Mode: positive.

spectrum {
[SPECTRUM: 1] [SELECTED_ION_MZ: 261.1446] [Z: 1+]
261.1432   999 C11H21N2O5+ precursor;
132.1017   510 C6H14NO2+;
244.1160   348;
86.0972   317 C5H12N+;
130.0527   231 C8H6N2+•;
84.0438   209 C4H6NO+;
198.1113   162 C10H16NO3+;
152.1078   104 C9H14NO+;
133.1026   66;
142.0504   63 C6H8NO3+;
249.0483   52;
87.1005   48;
223.0425   43;
129.0875   36;
128.0464   34;
201.1011   29;
243.1318   23;
251.0466   23
}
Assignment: [M+H]+, C11H20N2O5, C(=O)(O)C(N)CCC(=O)NC(CC(C)C)C(=O)O, gamma-Glutamylleucine [level 2] A positional isomer or stereoisomer could give the same spectrum. Belongs to Organic acids and derivatives / Carboxylic acids and derivatives. RT 1.7 min.

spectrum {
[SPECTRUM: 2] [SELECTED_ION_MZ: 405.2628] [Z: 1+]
387.2517   999 C24H35O4+;
369.2429   970 C24H33O3+;
351.2268   413;
145.1012   342 C11H13+;
89.0590   330;
133.0875   215;
161.0956   211 C11H13O+;
179.1059   204 C11H15O2+;
133.1001   200 C10H13+;
388.2582   190;
124.0810   182;
155.0971   179;
102.0679   175;
80.0539   174;
370.2478   174;
405.2577   159;
243.1388   115 C16H19O2+;
225.1286   111;
333.2222   111 C24H29O+;
119.0849   108 C9H11+;
245.1535   95 C16H21O2+;
323.2295   93;
223.1500   92;
309.2218   91 C22H29O+;
403.1746   86;
294.2025   83;
188.1046   82;
163.1128   80
}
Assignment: The ion is C24H37O5+. Likely class: Steroids and steroid derivatives. RT 3.6 min.
Ranked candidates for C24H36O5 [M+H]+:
- 0.14 2beta,3beta-Dihydroxy-6-oxo-5alpha-chol-7-en-24-oic acid, CC(CCC(=O)O)C1CCC2C3=CC(=O)C4CC(O)C(O)CC4(C)C3CCC21C
- 0.08 3alpha-Hydroxy-1,7-dioxo-5beta-cholan-24-oic Acid, CC(CCC(=O)O)C1CCC2C3C(=O)CC4CC(O)CC(=O)C4(C)C3CCC12C
- 0.07 6,7-diketolithocholic acid, CC(CCC(=O)O)C1CCC2C3C(=O)C(=O)C4CC(O)CCC4(C)C3CCC12C
- 0.04 3alpha-Hydroxy-11,12-dioxo-5beta-cholan-24-oic Acid, CC(CCC(=O)O)C1CCC2C3CCC4CC(O)CCC4(C)C3C(=O)C(=O)C12C
- 0.67 something else

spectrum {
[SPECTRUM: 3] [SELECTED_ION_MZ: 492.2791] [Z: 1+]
175.1473   999 C13H19+;
415.2360   756;
355.2077   458;
413.2564   406;
235.1707   399;
353.2317   383 C20H33O5+;
119.0862   290 C9H11+;
133.1011   283 C10H13+;
295.1908   250 C17H27O4+;
293.2113   232 C18H29O3+;
215.1801   208 C16H23+;
233.1896   203 C16H25O+;
435.2401   168;
93.0705   164 C7H9+;
176.1530   154;
121.1021   122;
356.2166   122;
492.2754   113 C23H42NO10+ precursor;
149.1317   105 C11H17+;
161.1287   102;
296.1970   97;
315.1930   96;
416.2436   95;
251.1993   89 C16H27O2+;
145.0993   75;
135.1201   72;
457.2999   71;
441.3387   70
}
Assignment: Ion C23H42NO10+, likely [M+NH4]+ of C23H38O10; structure open. RT 5.3 min.

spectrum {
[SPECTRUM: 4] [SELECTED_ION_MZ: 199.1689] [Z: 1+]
199.1693   999 C12H23O2+ precursor;
81.0691   121 C6H9+;
85.1026   55;
95.0856   54 C7H11+;
102.0933   53;
109.1008   23 C8H13+;
115.9745   22
}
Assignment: Ion C12H23O2+, likely [M+H]+ of C12H22O2; structure open. RT 5.5 min.
Ranked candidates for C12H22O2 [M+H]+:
- 0.18 3-Oxododecanal, CCCCCCCCCC(=O)CC=O
- 0.03 Vinyl decanoate, C=COC(=O)CCCCCCCCC
- 0.79 something else

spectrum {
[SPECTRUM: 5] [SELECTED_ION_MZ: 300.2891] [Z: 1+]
282.2794   999 C18H36NO+;
283.2816   346;
119.0840   154;
252.2597   145;
252.2866   96;
262.2551   96;
81.0725   83;
93.0727   83;
215.1391   80;
110.1055   78;
248.0965   76;
96.0891   72;
282.2390   69;
255.1074   58;
281.2674   58;
236.1758   56;
278.1639   56;
100.0401   54;
240.2280   54;
197.1880   51;
147.1170   49 C11H15+;
105.0342   47;
282.1593   47;
265.2719   45;
177.1133   42;
279.8142   36
}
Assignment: The ion is C18H38NO2+. RT 5.7 min.

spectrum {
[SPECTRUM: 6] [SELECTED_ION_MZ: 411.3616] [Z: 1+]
411.3605   999 C29H47O+ precursor;
109.0647   244 C7H9O+;
97.0649   115 C6H9O+;
109.1014   45 C8H13+;
299.2332   31;
327.2694   30 C23H35O+;
81.0706   29 C6H9+;
165.0865   29;
95.0854   28 C7H11+;
121.1007   27 C9H13+;
273.2213   26 C19H29O+;
147.1165   24 C11H15+;
355.3070   24;
395.3624   21;
135.1163   20 C10H15+;
203.1858   20;
295.2346   20;
227.1862   20;
110.0702   19;
124.1096   19;
135.0839   19;
149.1348   18;
302.2524   18;
157.1031   17;
98.0692   17;
176.1054   17;
201.1635   17 C15H21+;
283.2383   17
}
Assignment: The ion is C29H47O+. Likely class: Steroids and steroid derivatives. RT 9.4 min.
Ranked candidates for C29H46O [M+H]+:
- 0.14 Stigmasta-4,22-dien-3-one, CCC(C=CC(C)C1CCC2C3CCC4=CC(=O)CCC4(C)C3CCC12C)C(C)C
- 0.06 CC(C)=C(C)CCC(C)C1CCC2C3C(C)CC4=CC(=O)CCC4(C)C3CCC12C
- 0.05 CCC(=CCC(C)C)C(C)C1CCC2C3CCC4=CC(=O)CCC4(C)C3CCC12C
- 0.04 C=C(CCC(C)C1CCC2C3CCC4=CC(=O)CCC4(C)C3CCC12C)C(C)(C)C
- 0.04 C=C(CCC(C)C1CCC2C3CCC4=CC(=O)CCC4(C)C3CCC12C)C(C)CC
- 0.67 something else

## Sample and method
Sample origin: Homo sapiens
MS platform: maXis
Study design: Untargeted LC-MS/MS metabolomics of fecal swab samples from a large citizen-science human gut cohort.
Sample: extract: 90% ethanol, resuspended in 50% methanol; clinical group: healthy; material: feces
Data set: AmericanGut3K dataset
Keywords: Fecal
